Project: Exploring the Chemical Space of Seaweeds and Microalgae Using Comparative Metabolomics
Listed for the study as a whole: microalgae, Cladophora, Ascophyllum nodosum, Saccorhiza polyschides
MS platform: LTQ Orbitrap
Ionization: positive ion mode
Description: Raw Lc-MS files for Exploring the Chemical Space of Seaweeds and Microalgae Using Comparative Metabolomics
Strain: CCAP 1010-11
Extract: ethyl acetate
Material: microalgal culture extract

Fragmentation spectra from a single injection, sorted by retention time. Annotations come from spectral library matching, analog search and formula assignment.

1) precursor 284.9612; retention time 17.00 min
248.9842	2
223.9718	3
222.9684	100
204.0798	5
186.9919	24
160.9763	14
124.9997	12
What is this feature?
[M+H]+, C6H12Cl3O4P, O=P(OCCCl)(OCCCl)OCCCl, Tris(2-chloroethyl) phosphate [level 2] No standard was run, so an isomer is possible.
Assigned peaks: 248.9842 = C6H12Cl2O4P+

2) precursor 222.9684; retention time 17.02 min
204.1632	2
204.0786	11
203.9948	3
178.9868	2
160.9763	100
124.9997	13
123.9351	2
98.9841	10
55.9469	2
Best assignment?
Ion formula C4H10Cl2O4P+; adduct and structure open. May be an in-source fragment.

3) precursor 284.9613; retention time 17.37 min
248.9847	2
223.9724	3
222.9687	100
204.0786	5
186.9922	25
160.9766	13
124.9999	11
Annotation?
Neutral formula C6H12Cl3O4P ([M+H]+); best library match Tris(2-chloroethyl) phosphate, SMILES O=P(OCCCl)(OCCCl)OCCCl. Belongs to Organic acids and derivatives / Organic phosphoric acids and derivatives.
Assigned peaks: 248.9847 = C6H12Cl2O4P+

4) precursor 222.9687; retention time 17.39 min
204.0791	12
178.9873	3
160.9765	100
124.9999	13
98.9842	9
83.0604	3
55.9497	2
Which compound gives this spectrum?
Ion formula C4H10Cl2O4P+; adduct and structure open. May be an in-source fragment.

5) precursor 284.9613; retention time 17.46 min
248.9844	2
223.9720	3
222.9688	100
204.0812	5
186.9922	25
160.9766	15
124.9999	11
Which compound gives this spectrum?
Neutral formula C6H12Cl3O4P ([M+H]+); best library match Tris(2-chloroethyl) phosphate, SMILES O=P(OCCCl)(OCCCl)OCCCl. Regioisomers cannot be ruled out by MS2.
Assigned peaks: 248.9844 = C6H12Cl2O4P+

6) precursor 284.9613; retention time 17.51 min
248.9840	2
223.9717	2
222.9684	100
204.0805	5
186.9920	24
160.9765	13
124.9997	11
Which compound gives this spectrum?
Putatively Tris(2-chloroethyl) phosphate (C6H12Cl3O4P, [M+H]+): C(CCl)OP(=O)(OCCCl)OCCCl.
Assigned peaks: 248.9840 = C6H12Cl2O4P+

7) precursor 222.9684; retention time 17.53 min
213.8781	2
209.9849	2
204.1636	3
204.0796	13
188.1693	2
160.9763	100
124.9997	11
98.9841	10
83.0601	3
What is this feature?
Ion formula C4H10Cl2O4P+; adduct and structure open. May be an in-source fragment.

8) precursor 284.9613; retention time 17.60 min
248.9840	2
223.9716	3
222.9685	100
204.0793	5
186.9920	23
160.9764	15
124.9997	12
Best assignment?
Putatively Tris(2-chloroethyl) phosphate (C6H12Cl3O4P, [M+H]+): O=P(OCCCl)(OCCCl)OCCCl Stereochemistry is not determined.
Assigned peaks: 248.9840 = C6H12Cl2O4P+

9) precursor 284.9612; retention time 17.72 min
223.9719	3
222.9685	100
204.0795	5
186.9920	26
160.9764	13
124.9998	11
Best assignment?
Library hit: Tris(2-chloroethyl) phosphate; C6H12Cl3O4P; [M+H]+; ClCCOP(=O)(OCCCl)OCCCl. Class: Organic acids and derivatives / Organic phosphoric acids and derivatives.

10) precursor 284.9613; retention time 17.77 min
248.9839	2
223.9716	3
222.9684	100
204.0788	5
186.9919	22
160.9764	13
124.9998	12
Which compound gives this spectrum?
Putatively Tris(2-chloroethyl) phosphate (C6H12Cl3O4P, [M+H]+): C(CCl)OP(=O)(OCCCl)OCCCl. Compound class: Organic acids and derivatives > Organic phosphoric acids and derivatives.
Assigned peaks: 248.9839 = C6H12Cl2O4P+

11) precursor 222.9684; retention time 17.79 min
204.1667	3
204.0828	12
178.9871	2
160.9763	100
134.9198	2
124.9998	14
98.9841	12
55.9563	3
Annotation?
Ion formula C4H10Cl2O4P+; adduct and structure open. May be an in-source fragment.

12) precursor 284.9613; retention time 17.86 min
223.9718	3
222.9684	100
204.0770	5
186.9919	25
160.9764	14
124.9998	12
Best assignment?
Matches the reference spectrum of Tris(2-chloroethyl) phosphate. Formula C6H12Cl3O4P, ion [M+H]+, structure O=P(OCCCl)(OCCCl)OCCCl.

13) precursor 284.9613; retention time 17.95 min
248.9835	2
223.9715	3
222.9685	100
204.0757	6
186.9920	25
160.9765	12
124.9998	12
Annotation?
[M+H]+, C6H12Cl3O4P, O=P(OCCCl)(OCCCl)OCCCl, Tris(2-chloroethyl) phosphate [level 2].
Assigned peaks: 248.9835 = C6H12Cl2O4P+

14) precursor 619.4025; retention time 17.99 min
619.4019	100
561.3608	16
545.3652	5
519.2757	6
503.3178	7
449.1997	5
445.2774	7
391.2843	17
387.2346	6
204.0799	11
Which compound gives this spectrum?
Unknown.

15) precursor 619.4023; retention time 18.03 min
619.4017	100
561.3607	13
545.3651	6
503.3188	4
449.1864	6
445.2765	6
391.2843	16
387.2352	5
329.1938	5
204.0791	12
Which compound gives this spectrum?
Unknown.

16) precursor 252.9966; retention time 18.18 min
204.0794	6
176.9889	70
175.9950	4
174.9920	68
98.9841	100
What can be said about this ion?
Unassigned.

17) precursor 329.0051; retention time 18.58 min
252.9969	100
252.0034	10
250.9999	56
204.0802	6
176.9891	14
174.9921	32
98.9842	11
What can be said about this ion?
Not annotated.

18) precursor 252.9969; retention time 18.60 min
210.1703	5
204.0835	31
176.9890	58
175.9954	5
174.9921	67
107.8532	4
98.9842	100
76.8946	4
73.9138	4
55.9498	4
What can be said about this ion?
Unknown.

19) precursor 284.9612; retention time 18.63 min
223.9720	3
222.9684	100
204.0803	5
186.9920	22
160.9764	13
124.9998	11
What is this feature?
Neutral formula C6H12Cl3O4P ([M+H]+); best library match Tris(2-chloroethyl) phosphate, SMILES O=P(OCCCl)(OCCCl)OCCCl. Isomers are not excluded.

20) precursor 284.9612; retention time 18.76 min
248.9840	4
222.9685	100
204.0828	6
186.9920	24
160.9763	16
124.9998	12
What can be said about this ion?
Putatively Tris(2-chloroethyl) phosphate (C6H12Cl3O4P, [M+H]+): O=P(OCCCl)(OCCCl)OCCCl.
Assigned peaks: 248.9840 = C6H12Cl2O4P+

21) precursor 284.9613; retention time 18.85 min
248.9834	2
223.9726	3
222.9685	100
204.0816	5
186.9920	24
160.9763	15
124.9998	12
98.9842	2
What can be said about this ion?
Neutral formula C6H12Cl3O4P ([M+H]+); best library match Tris(2-chloroethyl) phosphate, SMILES C(Cl)COP(=O)(OCCCl)OCCCl. Compound class: Organic acids and derivatives / Organic phosphoric acids and derivatives.

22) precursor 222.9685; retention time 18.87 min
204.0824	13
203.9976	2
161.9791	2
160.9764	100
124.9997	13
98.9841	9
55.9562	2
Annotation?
Ion formula C4H10Cl2O4P+; adduct and structure open. May be an in-source fragment.

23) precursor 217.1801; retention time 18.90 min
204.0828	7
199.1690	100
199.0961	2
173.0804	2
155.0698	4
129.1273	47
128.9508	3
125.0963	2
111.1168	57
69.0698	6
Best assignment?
Ion C12H25O3+, likely [M+H]+ of C12H24O3; structure open.
Assigned peaks: 199.1690 = C12H23O2+; 129.1273 = C8H17O+; 111.1168 = C8H15+; 69.0698 = C5H9+
Possible structures for C12H24O3 [M+H]+ (probability): CC(C)C(=O)OCC(C)(C)C(O)C(C)C (10%); 3-hydroxy-2,4,4-trimethylpentyl 2-methylpropanoate, CC(C)C(=O)OCC(C)C(O)C(C)(C)C (3%); not listed (87%)

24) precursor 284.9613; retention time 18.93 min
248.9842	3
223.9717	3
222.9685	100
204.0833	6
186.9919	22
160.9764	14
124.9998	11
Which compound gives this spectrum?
Putatively Tris(2-chloroethyl) phosphate (C6H12Cl3O4P, [M+H]+): O=P(OCCCl)(OCCCl)OCCCl. Belongs to Organic phosphoric acids and derivatives.
Assigned peaks: 248.9842 = C6H12Cl2O4P+

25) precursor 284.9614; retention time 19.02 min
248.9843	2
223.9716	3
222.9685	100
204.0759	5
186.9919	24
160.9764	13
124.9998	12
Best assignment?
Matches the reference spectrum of Tris(2-chloroethyl) phosphate. Formula C6H12Cl3O4P, ion [M+H]+, structure O=P(OCCCl)(OCCCl)OCCCl. A positional isomer or stereoisomer could give the same spectrum. (Organic acids and derivatives / Organic phosphoric acids and derivatives).
Assigned peaks: 248.9843 = C6H12Cl2O4P+

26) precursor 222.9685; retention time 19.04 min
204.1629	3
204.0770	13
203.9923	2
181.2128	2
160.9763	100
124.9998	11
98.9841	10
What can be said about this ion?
Ion formula C4H10Cl2O4P+; adduct and structure open. May be an in-source fragment.

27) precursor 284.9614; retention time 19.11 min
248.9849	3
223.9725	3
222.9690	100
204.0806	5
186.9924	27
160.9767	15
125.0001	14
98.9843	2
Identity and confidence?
Neutral formula C6H12Cl3O4P ([M+H]+); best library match Tris(2-chloroethyl) phosphate, SMILES C(CCl)OP(=O)(OCCCl)OCCCl.
Assigned peaks: 248.9849 = C6H12Cl2O4P+

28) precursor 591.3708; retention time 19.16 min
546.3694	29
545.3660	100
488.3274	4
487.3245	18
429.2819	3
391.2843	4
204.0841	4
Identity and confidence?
Not annotated.

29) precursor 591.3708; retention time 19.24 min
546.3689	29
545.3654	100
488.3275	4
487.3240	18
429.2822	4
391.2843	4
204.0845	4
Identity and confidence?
Not annotated.

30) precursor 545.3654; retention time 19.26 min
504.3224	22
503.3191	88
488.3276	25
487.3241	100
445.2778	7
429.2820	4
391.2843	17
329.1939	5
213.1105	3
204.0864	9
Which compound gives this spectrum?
Unknown.

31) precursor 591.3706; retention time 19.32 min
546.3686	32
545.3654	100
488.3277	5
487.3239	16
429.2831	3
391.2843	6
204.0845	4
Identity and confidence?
Unassigned.

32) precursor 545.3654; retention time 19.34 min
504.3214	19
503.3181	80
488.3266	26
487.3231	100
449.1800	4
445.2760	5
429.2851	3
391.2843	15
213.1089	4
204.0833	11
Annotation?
No confident match or formula.

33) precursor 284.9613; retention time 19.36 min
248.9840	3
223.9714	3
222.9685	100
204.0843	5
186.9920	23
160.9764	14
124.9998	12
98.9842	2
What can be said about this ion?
[M+H]+, C6H12Cl3O4P, O=P(OCCCl)(OCCCl)OCCCl, Tris(2-chloroethyl) phosphate [level 2] No standard was run, so an isomer is possible. Class: Organic acids and derivatives > Organic phosphoric acids and derivatives.
Assigned peaks: 248.9840 = C6H12Cl2O4P+

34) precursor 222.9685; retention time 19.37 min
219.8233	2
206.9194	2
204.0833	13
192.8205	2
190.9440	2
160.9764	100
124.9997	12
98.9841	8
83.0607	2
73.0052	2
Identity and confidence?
Ion formula C4H10Cl2O4P+; adduct and structure open. May be an in-source fragment.

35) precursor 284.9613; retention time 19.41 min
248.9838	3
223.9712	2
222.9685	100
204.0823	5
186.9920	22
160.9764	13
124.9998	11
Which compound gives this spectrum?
Putatively Tris(2-chloroethyl) phosphate (C6H12Cl3O4P, [M+H]+): C(Cl)COP(=O)(OCCCl)OCCCl. (Organic phosphoric acids and derivatives).
Assigned peaks: 248.9838 = C6H12Cl2O4P+

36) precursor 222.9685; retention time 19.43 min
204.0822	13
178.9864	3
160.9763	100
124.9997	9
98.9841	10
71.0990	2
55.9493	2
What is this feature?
Ion formula C4H10Cl2O4P+; adduct and structure open. May be an in-source fragment.

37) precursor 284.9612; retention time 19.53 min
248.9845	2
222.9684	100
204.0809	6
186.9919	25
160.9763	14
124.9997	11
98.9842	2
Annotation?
[M+H]+, C6H12Cl3O4P, C(Cl)COP(=O)(OCCCl)OCCCl, Tris(2-chloroethyl) phosphate [level 2].
Assigned peaks: 248.9845 = C6H12Cl2O4P+

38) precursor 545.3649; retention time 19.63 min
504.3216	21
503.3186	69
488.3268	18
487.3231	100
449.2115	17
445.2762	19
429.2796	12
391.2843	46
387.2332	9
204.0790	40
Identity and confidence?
No annotation.
